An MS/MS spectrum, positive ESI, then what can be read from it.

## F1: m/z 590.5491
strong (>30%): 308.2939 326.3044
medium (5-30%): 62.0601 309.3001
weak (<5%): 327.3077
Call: C38H72NO3+; most likely C38H71NO3 as [M+H]+. No structure assigned. Likely class: Fatty Acyls. Estimated probability 0.97. tR 563 s.
Assigned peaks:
  m/z 326.3044 C20H40NO2+
  m/z 308.2939 C20H38NO+
  m/z 62.0601 C2H8NO+
Chance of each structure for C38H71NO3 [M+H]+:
  2-[(9Z)-octadecenoylamino]ethyl (9Z)-octadecenoate, CCCCCCCCC=CCCCCCCCC(=O)NCCOC(=O)CCCCCCCC=CCCCCCCCC, p=0.57
  none of these, p=0.43

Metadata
Organism or sample type: Alternaria
MS platform: Q Exactive
Preparation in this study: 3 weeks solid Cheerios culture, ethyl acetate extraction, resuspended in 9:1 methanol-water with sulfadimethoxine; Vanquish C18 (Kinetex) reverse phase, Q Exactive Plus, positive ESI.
Extract: ethyl acetate
Material: fungal culture extract
Time: 3 weeks
Method: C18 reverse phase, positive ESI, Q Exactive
Project: Chemical and Genetic Fungal Diversity
Tags: LCMS, ALTERNARIA
